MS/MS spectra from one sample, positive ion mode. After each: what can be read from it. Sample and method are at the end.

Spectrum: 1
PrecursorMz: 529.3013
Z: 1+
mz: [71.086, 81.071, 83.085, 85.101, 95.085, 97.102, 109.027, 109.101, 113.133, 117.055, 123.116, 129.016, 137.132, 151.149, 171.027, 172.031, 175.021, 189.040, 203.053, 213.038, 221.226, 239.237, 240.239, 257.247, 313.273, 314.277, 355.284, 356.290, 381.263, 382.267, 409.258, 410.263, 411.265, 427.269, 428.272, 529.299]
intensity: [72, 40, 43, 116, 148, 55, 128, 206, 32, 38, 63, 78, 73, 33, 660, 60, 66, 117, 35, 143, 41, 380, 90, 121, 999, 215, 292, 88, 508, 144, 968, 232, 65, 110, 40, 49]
label: ["C5H11+", "C6H9+", "C6H11+", "C6H13+", "C7H11+", "C7H13+", "C6H5O2+", "C8H13+", null, null, "C9H15+", "C5H5O4+", "C10H17+", null, "C7H7O5+", null, "C6H7O6+", "C7H9O6+", null, "C9H9O6+", "C16H29+", "C16H31O+", null, "C16H33O2+", "C19H37O3+", null, "C21H39O4+ loss of C6H6O6", null, "C22H37O5+ loss of C5H8O5", null, "C23H37O6+ loss of C4H8O4", null, null, "C23H39O7+ loss of C4H6O3", null, "precursor"]
ID: The ion is C27H45O10+. This ion alone may not settle the call. Confidence 0.96. tR 513 s.

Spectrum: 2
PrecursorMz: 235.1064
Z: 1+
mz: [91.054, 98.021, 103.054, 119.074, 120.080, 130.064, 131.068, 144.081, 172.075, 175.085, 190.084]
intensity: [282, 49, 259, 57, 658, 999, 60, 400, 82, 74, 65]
label: ["C7H7+ loss of C5H8N2O3", "C4H4NO2+ loss of C8H11NO", "C8H7+ loss of C4H8N2O3", null, "C8H10N+ loss of C4H5NO3", "C9H8N+ loss of C3H7NO3", null, "C10H10N+ loss of C2H5NO3", "C11H10NO+ loss of CH5NO2", "C10H11N2O+ loss of C2H4O2", "C11H12NO2+ loss of CH3NO"]
ID: The ion is C12H15N2O3+. Class: Carboxylic acids and derivatives. Confidence 0.99. tR 186 s.
Candidates for C12H14N2O3 [M+H]+, with the chance of each: 2-benzyl-6-oxo-1,3-diazinane-4-carboxylic acid, O=C1CC(C(=O)O)NC(Cc2ccccc2)N1 (0.07); O=C(O)CC1NCC(c2ccccc2)NC1=O (in silico) (0.05); something else (0.88)

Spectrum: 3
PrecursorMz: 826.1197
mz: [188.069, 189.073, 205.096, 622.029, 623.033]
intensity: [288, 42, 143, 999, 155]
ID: Unknown. tR 59 s.

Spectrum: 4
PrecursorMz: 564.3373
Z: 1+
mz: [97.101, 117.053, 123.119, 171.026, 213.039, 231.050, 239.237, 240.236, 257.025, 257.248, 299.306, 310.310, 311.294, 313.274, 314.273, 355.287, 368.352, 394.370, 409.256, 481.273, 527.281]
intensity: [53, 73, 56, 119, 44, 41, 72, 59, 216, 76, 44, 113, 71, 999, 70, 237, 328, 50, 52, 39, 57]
label: ["C7H13+", "C5H9O3+", null, "C7H7O5+", "C9H9O6+", "C9H11O7+", "C16H31O+", null, null, "C16H33O2+", null, "C20H40NO+", "C20H39O2+", "C19H37O3+", null, null, "C23H46NO2+ loss of C4H4O9", null, null, null, null]
ID: The ion is C27H50NO11+. This ion alone may not settle the call. Confidence 0.93. tR 511 s.

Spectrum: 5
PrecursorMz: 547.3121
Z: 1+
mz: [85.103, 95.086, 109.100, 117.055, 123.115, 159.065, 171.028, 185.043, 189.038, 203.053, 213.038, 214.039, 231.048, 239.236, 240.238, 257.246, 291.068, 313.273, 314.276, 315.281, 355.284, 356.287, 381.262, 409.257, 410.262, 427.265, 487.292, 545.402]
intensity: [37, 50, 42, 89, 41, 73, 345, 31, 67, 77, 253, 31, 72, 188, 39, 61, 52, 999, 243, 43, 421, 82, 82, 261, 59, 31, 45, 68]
label: [null, "C7H11+", "C8H13+", "C5H9O3+", "C9H15+", "C7H11O4+", "C7H7O5+", null, "C7H9O6+", "C8H11O6+", "C9H9O6+", null, "C9H11O7+", "C16H31O+", null, "C16H33O2+", "C11H15O9+", "C19H37O3+", null, null, "C21H39O4+ loss of C6H8O7", null, "C22H37O5+ loss of C5H10O6", "C23H37O6+ loss of C4H10O5", null, null, "C25H43O9+ loss of C2H4O2", null]
ID: C27H47O11+; most likely C27H46O11 as [M+H]+. No structure assigned. Class: Carboxylic acids and derivatives. Confidence 0.99. tR 514 s.
Candidates for C27H46O11 [M+H]+, with the chance of each: CCCCCCCCCCCCCCCC(=O)OCC(CO)OC(=O)C(OC(C)=O)C(OC(C)=O)C(=O)O (0.07); CCCCCCCCCCCCCCCC(=O)OCC(O)COC(=O)C(OC(C)=O)C(OC(C)=O)C(=O)O (0.05); something else (0.88)

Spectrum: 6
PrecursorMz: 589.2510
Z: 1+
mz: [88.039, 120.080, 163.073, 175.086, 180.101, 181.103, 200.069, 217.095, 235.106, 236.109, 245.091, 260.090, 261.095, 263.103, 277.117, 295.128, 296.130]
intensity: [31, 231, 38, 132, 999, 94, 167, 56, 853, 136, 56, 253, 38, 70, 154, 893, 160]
label: [null, "C8H10N+", null, "C10H11N2O+", "C10H14NO2+", null, "C12H10NO2+", "C12H13N2O2+", "C12H15N2O3+", null, "C13H13N2O3+", "C14H14NO4+", null, null, "C14H17N2O4+", "C14H19N2O5+", null]
ID: The ion is C28H37N4O10+. Class: Carboxylic acids and derivatives. Confidence 1.00. tR 187 s.

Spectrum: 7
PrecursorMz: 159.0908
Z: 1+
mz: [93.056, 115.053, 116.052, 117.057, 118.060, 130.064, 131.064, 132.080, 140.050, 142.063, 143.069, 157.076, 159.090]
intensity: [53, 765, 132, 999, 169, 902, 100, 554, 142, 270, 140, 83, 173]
label: [null, "C9H7+ loss of CH4N2", null, null, null, "C9H8N+ loss of CH3N", null, "C9H10N+ loss of HCN", null, "C10H8N+ loss of NH3", null, null, "precursor"]
ID: The ion is C10H11N2+. Confidence 1.00. tR 57 s.

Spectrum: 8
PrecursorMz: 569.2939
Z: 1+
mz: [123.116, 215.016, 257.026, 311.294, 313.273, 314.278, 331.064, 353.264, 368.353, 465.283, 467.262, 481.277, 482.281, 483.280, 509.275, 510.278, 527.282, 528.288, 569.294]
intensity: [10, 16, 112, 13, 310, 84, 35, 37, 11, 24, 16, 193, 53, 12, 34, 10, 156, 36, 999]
label: [null, null, null, "C20H39O2+", "C19H37O3+", null, null, null, null, null, null, null, null, null, null, null, null, null, "precursor"]
ID: C27H46NaO11+; most likely C27H46O11 as [M+Na]+. No structure assigned. Class: Carboxylic acids and derivatives. Confidence 0.97. tR 514 s.
Candidates for C27H46O11 [M+Na]+, with the chance of each: CCCCCCCCCCCCCCCC(=O)OCC(O)COC(=O)C(OC(C)=O)C(OC(C)=O)C(=O)O (0.46); CCCCCCCCCCCCCCCC(=O)OCC(CO)OC(=O)C(OC(C)=O)C(OC(C)=O)C(=O)O (0.11); something else (0.43)

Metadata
Source given for the study: food metagenome
MS platform: maXis
This injection: extract: ethanol; method: C18 RP-UHPLC, Bruker maXis Impact Q-TOF, positive mode LC-MS/MS; material: food and beverage
Project: Global Foodomics dataset 3500
Keywords: food
